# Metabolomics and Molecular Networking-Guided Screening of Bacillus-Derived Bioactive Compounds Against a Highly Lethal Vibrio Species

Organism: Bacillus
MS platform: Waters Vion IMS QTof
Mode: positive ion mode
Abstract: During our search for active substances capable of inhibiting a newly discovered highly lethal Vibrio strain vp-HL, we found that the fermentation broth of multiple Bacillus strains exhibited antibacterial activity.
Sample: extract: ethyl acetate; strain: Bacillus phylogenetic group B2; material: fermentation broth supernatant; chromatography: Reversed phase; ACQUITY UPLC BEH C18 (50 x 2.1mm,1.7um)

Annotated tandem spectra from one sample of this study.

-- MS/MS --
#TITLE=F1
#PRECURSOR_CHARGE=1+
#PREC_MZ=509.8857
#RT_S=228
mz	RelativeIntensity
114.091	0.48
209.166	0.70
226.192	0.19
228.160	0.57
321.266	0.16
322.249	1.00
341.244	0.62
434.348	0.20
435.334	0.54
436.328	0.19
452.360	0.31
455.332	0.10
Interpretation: No confident match or formula.

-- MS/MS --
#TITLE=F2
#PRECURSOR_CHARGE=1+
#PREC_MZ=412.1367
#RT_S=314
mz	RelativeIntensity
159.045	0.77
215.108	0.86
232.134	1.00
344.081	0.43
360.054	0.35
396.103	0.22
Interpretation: Ion formula C20H23NNaO7+; adduct and structure open. Another ion of the same compound would help confirm this. Estimated probability 0.96.

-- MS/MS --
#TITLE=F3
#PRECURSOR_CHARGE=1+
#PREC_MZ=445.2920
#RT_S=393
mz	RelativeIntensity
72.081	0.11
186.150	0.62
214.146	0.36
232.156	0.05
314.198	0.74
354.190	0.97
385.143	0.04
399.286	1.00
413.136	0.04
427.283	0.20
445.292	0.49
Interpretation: Likely formula C22H40N2O7 ([M+H]+, ion C22H41N2O7+). Class: Peptidomimetics. Another ion of the same compound would help confirm this. Estimated probability 0.91.

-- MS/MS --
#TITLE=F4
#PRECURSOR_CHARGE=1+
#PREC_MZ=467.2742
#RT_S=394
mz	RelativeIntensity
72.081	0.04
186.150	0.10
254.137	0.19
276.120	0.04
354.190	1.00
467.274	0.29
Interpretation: Likely formula C22H40N2O7 ([M+Na]+, ion C22H40N2NaO7+). Estimated probability 0.98.

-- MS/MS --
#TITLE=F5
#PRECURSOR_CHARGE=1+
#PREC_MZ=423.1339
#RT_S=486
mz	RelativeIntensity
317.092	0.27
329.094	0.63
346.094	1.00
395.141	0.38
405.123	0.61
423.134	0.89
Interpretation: Likely formula C26H18N2O4 ([M+H]+, ion C26H19N2O4+). Estimated probability 0.97.
Candidates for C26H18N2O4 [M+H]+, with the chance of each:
  1,5-dianilino-4,8-dihydroxyanthracene-9,10-dione, O=C1c2c(O)ccc(Nc3ccccc3)c2C(=O)c2c(O)ccc(Nc3ccccc3)c21 16%
  1,4-dianilino-5,8-dihydroxyanthracene-9,10-dione, O=C1c2c(O)ccc(O)c2C(=O)c2c(Nc3ccccc3)ccc(Nc3ccccc3)c21 9%
  1,8-dianilino-4,5-dihydroxyanthracene-9,10-dione, O=C1c2c(O)ccc(Nc3ccccc3)c2C(=O)c2c(Nc3ccccc3)ccc(O)c21 7%
  1,4-diamino-2,3-diphenoxyanthracene-9,10-dione, Nc1c(Oc2ccccc2)c(Oc2ccccc2)c(N)c2c1C(=O)c1ccccc1C2=O 7%
  none of these 61%

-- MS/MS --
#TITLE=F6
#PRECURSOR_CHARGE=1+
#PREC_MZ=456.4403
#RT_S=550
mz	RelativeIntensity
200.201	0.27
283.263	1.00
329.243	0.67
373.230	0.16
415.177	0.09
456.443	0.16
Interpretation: Ion formula C28H58NO3+; adduct and structure open. Estimated probability 0.95.

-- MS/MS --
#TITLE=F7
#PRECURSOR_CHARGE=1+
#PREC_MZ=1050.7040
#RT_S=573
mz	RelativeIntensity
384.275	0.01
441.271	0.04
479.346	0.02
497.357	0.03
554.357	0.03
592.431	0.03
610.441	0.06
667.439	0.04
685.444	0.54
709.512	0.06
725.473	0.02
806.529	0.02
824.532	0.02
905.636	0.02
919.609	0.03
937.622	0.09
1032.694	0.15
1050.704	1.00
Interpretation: Level 3: related to the [M+H]+ ion of Surfactin C, CC(C)CCCCCCCCCC1CC(=O)NC(CCC(=O)O)C(=O)NC(CC(C)C)C(=O)NC(CC(C)C)C(=O)NC(C(C)C)C(=O)NC(CC(=O)O)C(=O)NC(CC(C)C)C(=O)NC(CC(C)C)C(=O)O1, with +CH2 (+14.0157 Da). Likely C54H95N7O13, observed as [M+H]+. Reads as one more CH2 (methylated form or homolog). Treat the relationship as a lead only.

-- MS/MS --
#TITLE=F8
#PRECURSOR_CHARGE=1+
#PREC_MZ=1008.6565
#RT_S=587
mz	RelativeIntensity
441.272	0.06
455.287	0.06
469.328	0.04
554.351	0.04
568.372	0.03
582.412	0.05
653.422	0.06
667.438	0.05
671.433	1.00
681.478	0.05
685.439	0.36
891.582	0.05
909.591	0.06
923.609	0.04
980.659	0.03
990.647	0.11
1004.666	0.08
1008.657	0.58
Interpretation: Ion formula C51H90N7O13+; adduct and structure open. Estimated probability 0.99.
